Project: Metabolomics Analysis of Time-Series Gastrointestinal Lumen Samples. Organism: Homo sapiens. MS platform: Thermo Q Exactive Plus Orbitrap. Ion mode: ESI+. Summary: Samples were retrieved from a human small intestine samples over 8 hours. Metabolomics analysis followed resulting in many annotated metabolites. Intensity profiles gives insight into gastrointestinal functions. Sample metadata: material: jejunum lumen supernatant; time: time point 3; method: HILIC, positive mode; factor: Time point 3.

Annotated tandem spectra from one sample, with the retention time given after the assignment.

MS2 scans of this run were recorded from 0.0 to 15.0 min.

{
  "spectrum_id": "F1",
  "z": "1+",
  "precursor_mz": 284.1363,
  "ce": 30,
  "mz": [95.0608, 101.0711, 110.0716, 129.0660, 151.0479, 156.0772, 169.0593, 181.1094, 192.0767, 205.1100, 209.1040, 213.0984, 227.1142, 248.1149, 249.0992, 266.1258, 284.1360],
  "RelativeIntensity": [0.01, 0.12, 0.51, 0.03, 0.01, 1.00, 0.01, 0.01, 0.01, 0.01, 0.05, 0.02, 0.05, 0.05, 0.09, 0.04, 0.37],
  "assignment": ["", "C4H9N2O+", "C5H8N3+", "", "", "C6H10N3O2+", "", "", "", "", "C9H13N4O2+ (loss of C2H5NO2)", "", "C9H15N4O3+ (loss of C2H3NO)", "C11H14N5O2+ (loss of 2 H2O)", "C11H13N4O3+ (loss of H2O + NH3)", "C11H16N5O3+ (loss of H2O)", "C11H18N5O4+ precursor"]
}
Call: Ion C11H18N5O4+, likely [M+H]+ of C11H17N5O4; structure open. Likely class: Carboxylic acids and derivatives. RT = 584 s.
Candidates for C11H17N5O4 [M+H]+, with the chance of each: Histidylglutamine, NC(=O)CCC(NC(=O)C(N)Cc1c[nH]cn1)C(=O)O: 0.10 | glutaminylhistidine, NC(=O)CCC(N)C(=O)NC(Cc1cnc[nH]1)C(=O)O: 0.04 | not listed: 0.86

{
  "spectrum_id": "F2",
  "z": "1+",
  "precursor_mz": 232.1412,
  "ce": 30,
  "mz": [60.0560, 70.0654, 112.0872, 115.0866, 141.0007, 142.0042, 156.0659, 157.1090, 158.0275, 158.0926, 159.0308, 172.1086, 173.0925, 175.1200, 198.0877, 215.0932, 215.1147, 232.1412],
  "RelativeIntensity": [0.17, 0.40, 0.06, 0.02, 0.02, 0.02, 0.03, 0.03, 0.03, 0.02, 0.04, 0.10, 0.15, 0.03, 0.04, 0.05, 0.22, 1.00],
  "assignment": ["", "C4H8N+", "C5H10N3+", "C5H11N2O+", "", "", "", "C6H13N4O+ (loss of C2H5NO2)", "", "C6H12N3O2+ (loss of C2H6N2O)", "", "C7H14N3O2+ (loss of CH4N2O)", "C7H13N2O3+ (loss of CH5N3)", "C6H15N4O2+ (loss of C2H3NO)", "", "", "C8H15N4O3+ (loss of NH3)", "C8H18N5O3+ precursor"]
}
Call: Ion C8H18N5O3+, likely [M+H]+ of C8H17N5O3; structure open. Likely class: Carboxylic acids and derivatives. RT = 593 s.
Candidates for C8H17N5O3 [M+H]+, with the chance of each: Arginylglycine, N=C(N)NCCCC(N)C(=O)NCC(=O)O: 0.24 | Gly-Arg, N=C(N)NCCCC(NC(=O)CN)C(=O)O: 0.09 | not listed: 0.67

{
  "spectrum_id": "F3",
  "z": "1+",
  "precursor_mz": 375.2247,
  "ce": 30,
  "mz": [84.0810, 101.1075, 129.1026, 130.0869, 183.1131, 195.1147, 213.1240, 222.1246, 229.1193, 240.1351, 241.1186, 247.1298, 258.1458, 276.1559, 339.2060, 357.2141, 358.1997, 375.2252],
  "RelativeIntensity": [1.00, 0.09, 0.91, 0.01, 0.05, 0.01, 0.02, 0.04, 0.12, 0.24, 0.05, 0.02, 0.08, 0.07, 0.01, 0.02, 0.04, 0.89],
  "assignment": ["C5H10N+", "C5H13N2+", "C6H13N2O+", "", "C9H15N2O2+", "", "", "", "C10H17N2O4+", "C11H18N3O3+", "C11H17N2O4+", "", "C11H20N3O4+", "C11H22N3O5+ (loss of C5H9NO)", "", "", "", "C16H31N4O6+ precursor"]
}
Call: Ion C16H31N4O6+, likely [M+H]+ of C16H30N4O6; structure open. RT = 572 s.
Candidates for C16H30N4O6 [M+H]+, with the chance of each: Lys-Glu-Val, CC(C)C(NC(=O)C(CCC(=O)O)NC(=O)C(N)CCCCN)C(=O)O: 0.49 | Glu-Lys-Val, CC(C)C(NC(=O)C(CCCCN)NC(=O)C(N)CCC(=O)O)C(=O)O: 0.04 | not listed: 0.47

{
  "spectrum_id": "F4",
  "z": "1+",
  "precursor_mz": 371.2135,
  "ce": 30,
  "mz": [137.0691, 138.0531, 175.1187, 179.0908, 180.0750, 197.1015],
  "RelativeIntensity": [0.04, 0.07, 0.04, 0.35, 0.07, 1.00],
  "assignment": ["", "", "", "C6H12N4NaO+", "C6H11N3NaO2+", "C6H14N4NaO2+"]
}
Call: The ion is C12H28N8NaO4+. Likely class: Carboxylic acids and derivatives. RT = 576 s

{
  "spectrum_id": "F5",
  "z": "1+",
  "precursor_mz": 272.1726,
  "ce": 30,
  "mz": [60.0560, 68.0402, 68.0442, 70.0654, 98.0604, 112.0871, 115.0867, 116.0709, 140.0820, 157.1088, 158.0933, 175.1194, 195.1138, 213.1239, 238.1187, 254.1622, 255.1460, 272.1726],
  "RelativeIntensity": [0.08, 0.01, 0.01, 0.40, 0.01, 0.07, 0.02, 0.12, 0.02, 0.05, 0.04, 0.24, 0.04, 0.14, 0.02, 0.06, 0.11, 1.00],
  "assignment": ["", "", "", "C4H8N+", "", "C5H10N3+", "C5H11N2O+", "C5H10NO2+", "C6H10N3O+", "C6H13N4O+", "C6H12N3O2+", "C6H15N4O2+ (loss of C5H7NO)", "C10H15N2O2+ (loss of CH7N3O)", "C10H17N2O3+ (loss of CH5N3)", "", "C11H20N5O2+ (loss of H2O)", "C11H19N4O3+ (loss of NH3)", "C11H22N5O3+ precursor"]
}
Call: The ion is C11H22N5O3+. Likely class: Carboxylic acids and derivatives. RT = 573 s

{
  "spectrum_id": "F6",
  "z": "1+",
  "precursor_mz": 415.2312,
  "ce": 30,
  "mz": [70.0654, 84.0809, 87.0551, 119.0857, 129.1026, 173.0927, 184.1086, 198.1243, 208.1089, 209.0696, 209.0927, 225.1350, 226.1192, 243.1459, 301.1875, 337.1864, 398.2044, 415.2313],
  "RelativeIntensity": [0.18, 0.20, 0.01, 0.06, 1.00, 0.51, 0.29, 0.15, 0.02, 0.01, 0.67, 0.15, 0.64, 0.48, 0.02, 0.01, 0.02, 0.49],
  "assignment": ["C4H8N+", "C5H10N+", "", "C9H11+", "C6H13N2O+", "C7H13N2O3+", "C8H14N3O2+", "C9H16N3O2+", "", "", "C10H13N2O3+", "C10H17N4O2+", "C10H16N3O3+", "C10H19N4O3+", "", "", "", "C17H31N6O6+ precursor"]
}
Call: Ion C17H31N6O6+, likely [M+H]+ of C17H30N6O6; structure open. Likely class: Carboxylic acids and derivatives. RT = 594 s.
Candidates for C17H30N6O6 [M+H]+, with the chance of each: NCCCCC(NC(=O)C(N)CC(N)=O)C(=O)N1CCCC1C(=O)NCC(=O)O (in silico): 0.18 | not listed: 0.82

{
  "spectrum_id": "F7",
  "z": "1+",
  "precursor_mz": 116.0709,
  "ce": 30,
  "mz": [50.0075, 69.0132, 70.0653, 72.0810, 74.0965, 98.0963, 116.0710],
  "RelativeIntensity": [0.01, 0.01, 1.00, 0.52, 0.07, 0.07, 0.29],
  "assignment": ["", "", "C4H8N+ (loss of CH2O2)", "C4H10N+ (loss of CO2)", "", "", "C5H10NO2+ precursor"]
}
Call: The ion is C5H10NO2+. Likely class: Carboxylic acids and derivatives. May be an in-source fragment. RT = 576 s

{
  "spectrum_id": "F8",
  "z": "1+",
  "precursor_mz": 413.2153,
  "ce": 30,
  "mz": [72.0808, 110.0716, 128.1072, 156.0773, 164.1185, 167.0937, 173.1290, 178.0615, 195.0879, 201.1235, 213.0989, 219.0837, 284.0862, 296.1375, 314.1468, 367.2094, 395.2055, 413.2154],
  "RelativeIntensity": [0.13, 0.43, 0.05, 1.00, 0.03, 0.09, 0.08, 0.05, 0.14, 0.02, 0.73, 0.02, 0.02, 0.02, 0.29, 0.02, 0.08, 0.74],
  "assignment": ["C4H10N+", "C5H8N3+", "C7H14NO+", "C6H10N3O2+", "", "C7H11N4O+", "C8H17N2O2+", "C8H8N3O2+", "C8H11N4O2+", "", "C8H13N4O3+", "", "", "", "C12H20N5O5+ (loss of C5H9NO)", "", "C17H27N6O5+ (loss of H2O)", "C17H29N6O6+ precursor"]
}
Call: Ion C17H29N6O6+, likely [M+H]+ of C17H28N6O6; structure open. Likely class: Polypeptides. RT = 574 s.
Candidates for C17H28N6O6 [M+H]+, with the chance of each: CC(C)C(N)C(=O)NC(C(=O)NCC(=O)NC(Cc1cnc[nH]1)C(=O)O)C(C)O (in silico): 0.24 | not listed: 0.76

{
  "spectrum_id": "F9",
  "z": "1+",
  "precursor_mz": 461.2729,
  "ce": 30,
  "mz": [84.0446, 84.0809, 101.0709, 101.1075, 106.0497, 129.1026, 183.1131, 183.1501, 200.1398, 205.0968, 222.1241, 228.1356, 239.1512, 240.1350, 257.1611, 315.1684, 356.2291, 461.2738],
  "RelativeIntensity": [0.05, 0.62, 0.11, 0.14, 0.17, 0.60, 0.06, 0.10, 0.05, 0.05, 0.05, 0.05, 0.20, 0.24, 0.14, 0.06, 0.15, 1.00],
  "assignment": ["C4H6NO+", "C5H10N+", "C4H9N2O+", "C5H13N2+", "C3H8NO3+", "C6H13N2O+", "C9H15N2O2+", "C10H19N2O+", "C9H18N3O2+", "C11H13N2O2+", "C11H16N3O2+", "C10H18N3O3+", "C11H19N4O2+", "C11H18N3O3+", "C11H21N4O3+", "", "C16H30N5O4+", "C19H37N6O7+ precursor"]
}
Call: Ion C19H37N6O7+, likely [M+H]+ of C19H36N6O7; structure open. RT = 595 s.
Candidates for C19H36N6O7 [M+H]+, with the chance of each: CC(C)C(NC(=O)C(CCC(N)=O)NC(=O)C(N)CCCCN)C(=O)NC(CO)C(=O)O (in silico): 0.18 | not listed: 0.82

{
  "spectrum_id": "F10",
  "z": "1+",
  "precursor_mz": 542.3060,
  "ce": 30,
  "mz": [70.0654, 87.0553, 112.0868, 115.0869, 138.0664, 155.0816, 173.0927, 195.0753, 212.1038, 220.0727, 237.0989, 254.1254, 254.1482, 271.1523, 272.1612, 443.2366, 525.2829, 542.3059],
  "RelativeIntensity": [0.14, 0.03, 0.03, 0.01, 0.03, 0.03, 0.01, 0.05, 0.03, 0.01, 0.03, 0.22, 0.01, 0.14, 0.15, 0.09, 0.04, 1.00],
  "assignment": ["C4H8N+", "C3H7N2O+", "C5H10N3+", "C5H11N2O+", "C6H8N3O+", "C7H11N2O2+", "C7H13N2O3+", "C7H9N5O2+•", "C9H14N3O3+", "", "C10H13N4O3+", "C10H16N5O3+", "", "C10H19N6O3+", "C12H22N3O4+", "C17H31N8O6+ (loss of C5H9NO)", "", "C22H40N9O7+ precursor"]
}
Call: Ion C22H40N9O7+; neutral C22H39N9O7, RDBE 8; structure open. RT = 573 s

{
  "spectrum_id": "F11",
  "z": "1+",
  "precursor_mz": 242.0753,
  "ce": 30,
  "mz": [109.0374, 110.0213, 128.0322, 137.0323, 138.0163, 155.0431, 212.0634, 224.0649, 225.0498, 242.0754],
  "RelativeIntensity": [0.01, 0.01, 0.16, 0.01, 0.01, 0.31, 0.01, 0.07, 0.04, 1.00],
  "assignment": ["C3H6N2NaO+", "", "C3H7NNaO3+", "", "C4H5NNaO3+", "C4H8N2NaO3+ (loss of C3H5NO2)", "", "C7H11N3NaO4+ (loss of H2O)", "", "C7H13N3NaO5+ precursor"]
}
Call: Ion C7H13N3NaO5+, likely [M+Na]+ of C7H13N3O5; structure open. Likely class: Carboxylic acids and derivatives. RT = 573 s.
Candidates for C7H13N3O5 [M+Na]+, with the chance of each: Asparaginyl-Serine, NC(=O)CC(N)C(=O)NC(CO)C(=O)O: 0.45 | not listed: 0.55

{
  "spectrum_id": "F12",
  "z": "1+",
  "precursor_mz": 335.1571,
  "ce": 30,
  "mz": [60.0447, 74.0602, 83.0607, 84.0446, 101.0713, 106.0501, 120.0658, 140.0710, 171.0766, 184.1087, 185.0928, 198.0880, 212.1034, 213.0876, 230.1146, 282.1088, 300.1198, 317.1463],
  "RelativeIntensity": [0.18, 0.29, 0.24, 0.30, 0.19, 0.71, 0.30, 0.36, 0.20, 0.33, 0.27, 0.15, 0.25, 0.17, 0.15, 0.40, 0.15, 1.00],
  "assignment": ["C2H6NO+", "C3H8NO+", "C4H7N2+", "C4H6NO+", "C4H9N2O+", "C3H8NO3+", "C4H10NO3+", "C7H10NO2+", "C7H11N2O3+", "C8H14N3O2+", "C8H13N2O3+", "C8H12N3O3+", "C9H14N3O3+", "C9H13N2O4+", "C9H16N3O4+", "C12H16N3O5+ (loss of 2 H2O + NH3)", "C12H18N3O6+ (loss of H2O + NH3)", "C12H21N4O6+ (loss of H2O)"]
}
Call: Ion C12H23N4O7+, likely [M+H]+ of C12H22N4O7; structure open. RT = 572 s.
Candidates for C12H22N4O7 [M+H]+, with the chance of each: Gln-Thr-Ser, CC(O)C(NC(=O)C(N)CCC(N)=O)C(=O)NC(CO)C(=O)O: 0.47 | not listed: 0.53

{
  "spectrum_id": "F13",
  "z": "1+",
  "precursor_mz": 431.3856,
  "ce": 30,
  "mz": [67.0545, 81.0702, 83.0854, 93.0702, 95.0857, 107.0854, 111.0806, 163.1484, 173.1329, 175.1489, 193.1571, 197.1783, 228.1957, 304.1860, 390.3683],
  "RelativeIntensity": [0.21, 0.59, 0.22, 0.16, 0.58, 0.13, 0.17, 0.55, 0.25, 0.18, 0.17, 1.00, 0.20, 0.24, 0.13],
  "assignment": ["C5H7+", "C6H9+", "C6H11+", "C7H9+", "C7H11+", "C8H11+", "C7H11O+", "C12H19+", "C13H17+", "C13H19+", "", "", "C13H26NO2+", "", ""]
}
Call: Formula only (level 4): ion C24H51N2O4+; adduct uncertain. RT = 894 s

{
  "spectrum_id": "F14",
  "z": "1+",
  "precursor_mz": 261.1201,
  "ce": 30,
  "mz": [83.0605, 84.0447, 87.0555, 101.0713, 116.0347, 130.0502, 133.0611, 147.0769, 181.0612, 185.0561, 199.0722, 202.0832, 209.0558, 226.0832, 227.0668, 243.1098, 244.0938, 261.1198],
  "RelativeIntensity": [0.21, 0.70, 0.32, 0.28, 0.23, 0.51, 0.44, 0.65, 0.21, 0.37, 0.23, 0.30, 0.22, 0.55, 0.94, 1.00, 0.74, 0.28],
  "assignment": ["C4H7N2+", "C4H6NO+", "C3H7N2O+", "C4H9N2O+", "C4H6NO3+", "C5H8NO3+", "C4H9N2O3+", "C5H11N2O3+", "C8H9N2O3+ (loss of CH8N2O2)", "C7H9N2O4+ (loss of C2H8N2O)", "C8H11N2O4+ (loss of CH6N2O)", "C7H12N3O4+ (loss of C2H5NO)", "", "C9H12N3O4+ (loss of H2O + NH3)", "", "C9H15N4O4+ (loss of H2O)", "C9H14N3O5+ (loss of NH3)", "C9H17N4O5+ precursor"]
}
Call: Ion C9H17N4O5+, likely [M+H]+ of C9H16N4O5; structure open. Likely class: Carboxylic acids and derivatives. RT = 572 s.
Candidates for C9H16N4O5 [M+H]+, with the chance of each: Asn-Gln, NC(=O)CCC(NC(=O)C(N)CC(N)=O)C(=O)O: 0.12 | Glutaminyl-asparagine, NC(=O)CCC(N)C(=O)NC(CC(N)=O)C(=O)O: 0.06 | not listed: 0.82

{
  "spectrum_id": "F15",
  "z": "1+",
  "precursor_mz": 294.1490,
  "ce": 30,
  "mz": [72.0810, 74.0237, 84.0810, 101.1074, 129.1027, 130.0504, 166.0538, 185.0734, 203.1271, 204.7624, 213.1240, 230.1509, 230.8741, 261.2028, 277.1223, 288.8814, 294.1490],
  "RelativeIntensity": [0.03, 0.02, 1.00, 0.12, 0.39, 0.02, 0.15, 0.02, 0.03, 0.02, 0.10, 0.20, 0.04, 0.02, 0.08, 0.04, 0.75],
  "assignment": ["", "", "C5H10N+", "C5H13N2+", "C6H13N2O+", "", "C5H12NO3S+", "", "", "", "C10H17N2O3+ (loss of CH7NOS)", "C10H20N3O3+ (loss of CH4OS)", "", "", "C11H21N2O4S+ (loss of NH3)", "", "C11H24N3O4S+ precursor"]
}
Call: Ion C11H24N3O4S+, likely [M+H]+ of C11H23N3O4S; structure open. Likely class: Carboxylic acids and derivatives. RT = 592 s.
Candidates for C11H23N3O4S [M+H]+, with the chance of each: 2-(2,6-diaminohexanoylamino)-4-methylsulfinylbutanoic acid, CS(=O)CCC(NC(=O)C(N)CCCCN)C(=O)O: 0.25 | CS(=O)CCC(N)C(=O)NC(CCCCN)C(=O)O (in silico): 0.06 | not listed: 0.69
